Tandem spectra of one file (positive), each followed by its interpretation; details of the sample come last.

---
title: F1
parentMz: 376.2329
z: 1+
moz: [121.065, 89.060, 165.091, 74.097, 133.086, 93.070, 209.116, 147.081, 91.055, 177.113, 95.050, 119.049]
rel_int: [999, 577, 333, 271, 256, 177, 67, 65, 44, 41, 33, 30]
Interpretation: Ion formula C18H34NO7+; adduct and structure open. Class: Phenol ethers. (p = 1.00). RT 351 s.
Peak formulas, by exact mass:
89.060: C4H9O2+
91.055: C7H7+
93.070: C7H9+
121.065: C8H9O+
133.086: C6H13O3+
147.081: C10H11O+
165.091: C10H13O2+
177.113: C8H17O4+ (C10H17NO3 lost)

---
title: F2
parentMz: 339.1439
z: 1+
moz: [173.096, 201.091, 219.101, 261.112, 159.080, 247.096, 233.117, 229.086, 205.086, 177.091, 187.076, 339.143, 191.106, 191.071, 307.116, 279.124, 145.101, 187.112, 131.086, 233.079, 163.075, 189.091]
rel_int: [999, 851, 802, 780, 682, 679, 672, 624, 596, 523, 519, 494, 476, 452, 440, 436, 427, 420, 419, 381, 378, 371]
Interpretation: Ion C17H23O7+, likely [M+H]+ of C17H22O7; structure open. (p = 0.94). RT 353 s.
Peak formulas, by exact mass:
131.086: C10H11+
145.101: C11H13+ (C6H10O7 lost)
159.080: C11H11O+ (C6H12O6 lost)
163.075: C10H11O2+ (C7H12O5 lost)
173.096: C12H13O+ (C5H10O6 lost)
177.091: C11H13O2+ (C6H10O5 lost)
187.076: C12H11O2+ (C5H12O5 lost)
187.112: C13H15O+ (C4H8O6 lost)
189.091: C12H13O2+ (C5H10O5 lost)
191.071: C11H11O3+ (C6H12O4 lost)
191.106: C12H15O2+ (C5H8O5 lost)
201.091: C13H13O2+ (C4H10O5 lost)
205.086: C12H13O3+ (C5H10O4 lost)
229.086: C14H13O3+ (C3H10O4 lost)
233.117: C14H17O3+ (C3H6O4 lost)
247.096: C14H15O4+ (C3H8O3 lost)
261.112: C15H17O4+ (C2H6O3 lost)
279.124: C15H19O5+ (C2H4O2 lost)
339.143: C17H23O7+ precursor

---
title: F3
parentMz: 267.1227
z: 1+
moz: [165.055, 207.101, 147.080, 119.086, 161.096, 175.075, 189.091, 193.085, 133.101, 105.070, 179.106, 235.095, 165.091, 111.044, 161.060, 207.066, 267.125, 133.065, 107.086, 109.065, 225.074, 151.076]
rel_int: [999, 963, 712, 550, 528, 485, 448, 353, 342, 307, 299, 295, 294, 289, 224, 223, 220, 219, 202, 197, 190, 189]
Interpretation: Ion formula C14H19O5+; adduct and structure open. (p = 0.99). RT 356 s.
Peak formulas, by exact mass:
105.070: C8H9+ (C6H10O5 lost)
107.086: C8H11+ (C6H8O5 lost)
109.065: C7H9O+ (C7H10O4 lost)
111.044: C6H7O2+ (C8H12O3 lost)
119.086: C9H11+ (C5H8O5 lost)
133.065: C9H9O+ (C5H10O4 lost)
133.101: C10H13+ (C4H6O5 lost)
147.080: C10H11O+ (C4H8O4 lost)
151.076: C9H11O2+ (C5H8O3 lost)
161.060: C10H9O2+ (C4H10O3 lost)
161.096: C11H13O+ (C3H6O4 lost)
165.055: C9H9O3+ (C5H10O2 lost)
165.091: C10H13O2+ (C4H6O3 lost)
175.075: C11H11O2+ (C3H8O3 lost)
189.091: C12H13O2+ (C2H6O3 lost)
207.066: C11H11O4+ (C3H8O lost)
267.125: C14H19O5+ precursor

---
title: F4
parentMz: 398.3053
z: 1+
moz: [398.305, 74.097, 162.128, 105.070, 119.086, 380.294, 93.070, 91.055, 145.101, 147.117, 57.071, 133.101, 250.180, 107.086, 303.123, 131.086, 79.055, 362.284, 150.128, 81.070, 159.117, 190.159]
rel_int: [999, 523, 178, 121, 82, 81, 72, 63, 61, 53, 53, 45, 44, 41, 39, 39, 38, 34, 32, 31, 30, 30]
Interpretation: Ion formula C26H40NO2+; adduct and structure open. (p = 0.99). RT 358 s.
Peak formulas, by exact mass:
57.071: C4H9+
74.097: C4H12N+
79.055: C6H7+
81.070: C6H9+
91.055: C7H7+
93.070: C7H9+
105.070: C8H9+
107.086: C8H11+
119.086: C9H11+
131.086: C10H11+
133.101: C10H13+
145.101: C11H13+
147.117: C11H15+
150.128: C10H16N+
159.117: C12H15+
162.128: C11H16N+
190.159: C13H20N+
362.284: C26H36N+ (2 H2O lost)
398.305: C26H40NO2+ precursor

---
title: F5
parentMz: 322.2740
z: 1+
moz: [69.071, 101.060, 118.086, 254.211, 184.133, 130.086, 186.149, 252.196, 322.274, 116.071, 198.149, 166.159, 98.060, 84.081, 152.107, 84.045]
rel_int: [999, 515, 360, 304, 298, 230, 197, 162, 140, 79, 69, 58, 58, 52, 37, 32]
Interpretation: Ion C20H36NO2+, likely [M+H]+ of C20H35NO2; structure open. (p = 0.85). RT 364 s.
Peak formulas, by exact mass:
69.071: C5H9+
84.081: C5H10N+
98.060: C5H8NO+
101.060: C5H9O2+
116.071: C5H10NO2+
118.086: C5H12NO2+
130.086: C6H12NO2+ (C14H24 lost)
166.159: C11H20N+ (C9H16O2 lost)
184.133: C10H18NO2+ (C10H18 lost)
186.149: C10H20NO2+ (C10H16 lost)
198.149: C11H20NO2+ (C9H16 lost)
252.196: C15H26NO2+ (C5H10 lost)
254.211: C15H28NO2+ (C5H8 lost)
322.274: C20H36NO2+ precursor

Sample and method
Source given for the study: environmental samples
Instrument: Q Exactive HF
Preparation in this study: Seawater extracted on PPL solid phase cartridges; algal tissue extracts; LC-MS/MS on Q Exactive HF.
Run details: material: seawater dissolved organic matter; water position: Mid_water; extract: PPL solid phase extraction; setting: kelp forest site 1
Dataset: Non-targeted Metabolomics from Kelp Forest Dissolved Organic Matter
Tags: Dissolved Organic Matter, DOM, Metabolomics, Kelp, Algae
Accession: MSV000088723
